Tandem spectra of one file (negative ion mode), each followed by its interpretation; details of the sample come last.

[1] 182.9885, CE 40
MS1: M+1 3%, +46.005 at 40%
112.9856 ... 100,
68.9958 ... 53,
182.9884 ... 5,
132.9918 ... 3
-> The ion is C3HF6O2-. (p = 0.92). Elutes at 83 s.
Fragment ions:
  182.9884: precursor
  112.9856: C2F3O2- (loss of CHF3)
  68.9958: CF3- (loss of C2HF3O2)

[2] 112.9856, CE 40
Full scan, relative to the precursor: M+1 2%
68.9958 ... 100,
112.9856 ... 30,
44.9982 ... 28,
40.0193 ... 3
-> The ion is C2F3O2-. Possibly formed in the source. (p = 0.98). Elutes at 83 s.
Fragment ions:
  112.9856: precursor
  68.9958: CF3- (loss of CO2)

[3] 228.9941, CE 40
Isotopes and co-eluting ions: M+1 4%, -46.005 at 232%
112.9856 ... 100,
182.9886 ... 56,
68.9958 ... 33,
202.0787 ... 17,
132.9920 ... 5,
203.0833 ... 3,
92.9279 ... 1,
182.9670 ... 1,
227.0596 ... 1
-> The ion is C4H3F6O4-. (p = 0.98). Elutes at 84 s.
Fragment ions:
  182.9886: C3HF6O2- (loss of CH2O2)
  132.9920: C2HF4O2- (loss of C2H2F2O2)
  112.9856: C2F3O2- (loss of C2H3F3O2)
  68.9958: CF3- (loss of C3H3F3O4)

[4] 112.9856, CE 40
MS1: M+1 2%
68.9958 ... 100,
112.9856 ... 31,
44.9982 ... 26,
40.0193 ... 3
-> The ion is C2F3O2-. Possibly formed in the source. (p = 0.98). Elutes at 86 s.
Fragment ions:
  112.9856: precursor
  68.9958: CF3- (loss of CO2)

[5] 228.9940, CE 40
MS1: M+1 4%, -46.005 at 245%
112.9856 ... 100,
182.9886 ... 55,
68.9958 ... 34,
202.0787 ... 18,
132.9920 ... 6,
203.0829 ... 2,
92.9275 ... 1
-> The ion is C4H3F6O4-. (p = 0.98). Elutes at 87 s.
Fragment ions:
  182.9886: C3HF6O2- (loss of CH2O2)
  132.9920: C2HF4O2- (loss of C2H2F2O2)
  112.9856: C2F3O2- (loss of C2H3F3O2)
  68.9958: CF3- (loss of C3H3F3O4)

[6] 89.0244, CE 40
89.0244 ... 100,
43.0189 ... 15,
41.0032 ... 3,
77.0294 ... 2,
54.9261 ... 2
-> The ion is C3H5O3-. (p = 1.00). Elutes at 89 s.
Fragment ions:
  89.0244: precursor
  43.0189: C2H3O- (loss of CH2O2)
  41.0032: C2HO- (loss of CH4O2)

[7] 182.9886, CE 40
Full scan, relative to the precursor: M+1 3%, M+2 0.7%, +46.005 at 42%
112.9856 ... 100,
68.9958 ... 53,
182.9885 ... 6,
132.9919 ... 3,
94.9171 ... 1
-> The ion is C3HF6O2-. (p = 0.99). Elutes at 89 s.
Fragment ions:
  182.9885: precursor
  112.9856: C2F3O2- (loss of CHF3)
  68.9958: CF3- (loss of C2HF3O2)

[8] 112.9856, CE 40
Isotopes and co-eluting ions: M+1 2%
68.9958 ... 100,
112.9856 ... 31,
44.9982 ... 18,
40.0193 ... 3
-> The ion is C2F3O2-. Possibly formed in the source. (p = 1.00). Elutes at 89 s.
Fragment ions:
  112.9856: precursor
  68.9958: CF3- (loss of CO2)

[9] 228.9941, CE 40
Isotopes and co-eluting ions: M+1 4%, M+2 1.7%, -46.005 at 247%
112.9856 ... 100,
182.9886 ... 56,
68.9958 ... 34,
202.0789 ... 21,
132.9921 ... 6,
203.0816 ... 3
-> The ion is C4H3F6O4-. Likely class: Organooxygen compounds. (p = 0.98). Elutes at 90 s.
Fragment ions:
  182.9886: C3HF6O2- (loss of CH2O2)
  132.9921: C2HF4O2- (loss of C2H2F2O2)
  112.9856: C2F3O2- (loss of C2H3F3O2)
  68.9958: CF3- (loss of C3H3F3O4)

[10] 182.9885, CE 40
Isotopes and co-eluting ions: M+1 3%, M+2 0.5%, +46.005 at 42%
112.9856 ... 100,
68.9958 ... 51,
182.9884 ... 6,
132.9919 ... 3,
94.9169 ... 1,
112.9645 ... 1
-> The ion is C3HF6O2-. Likely class: Organooxygen compounds. (p = 0.99). Elutes at 92 s.
Fragment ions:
  182.9884: precursor
  112.9856: C2F3O2- (loss of CHF3)
  68.9958: CF3- (loss of C2HF3O2)

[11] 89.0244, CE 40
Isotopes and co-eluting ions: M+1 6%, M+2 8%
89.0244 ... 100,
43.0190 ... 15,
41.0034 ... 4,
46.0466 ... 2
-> The ion is C3H5O3-. (p = 1.00). Elutes at 92 s.
Fragment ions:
  89.0244: precursor
  43.0190: C2H3O- (loss of CH2O2)
  41.0034: C2HO- (loss of CH4O2)

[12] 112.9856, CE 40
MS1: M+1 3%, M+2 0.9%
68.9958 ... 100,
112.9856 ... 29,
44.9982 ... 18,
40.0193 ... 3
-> The ion is C2F3O2-. Possibly formed in the source. (p = 1.00). Elutes at 93 s.
Fragment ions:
  112.9856: precursor
  68.9958: CF3- (loss of CO2)

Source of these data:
Organism listed for the study: Gastrolobium bilobum
Mass spectrometer: Thermo Orbitrap Exploris 240
Study design: Gastrolobium bilobum plants were studied to find the biosynthetic pathway leading to fluoroacetate. Plants were grown with or without sodium fluoride or fed 13C-labelled precursors, and different tissues were extracted and analysed by untargeted HILIC LC-MS.
Treatment: untreated control
Run details: treatment factor: No Treatment; tissue factor: Bacteria Extract; chromatography: HILIC; Acquity BEH (50 mm length × 2.1 mm i.d. 1.7 µm particle size); material: Plant
Title: Untargeted analysis of Gastrolobium bilobum
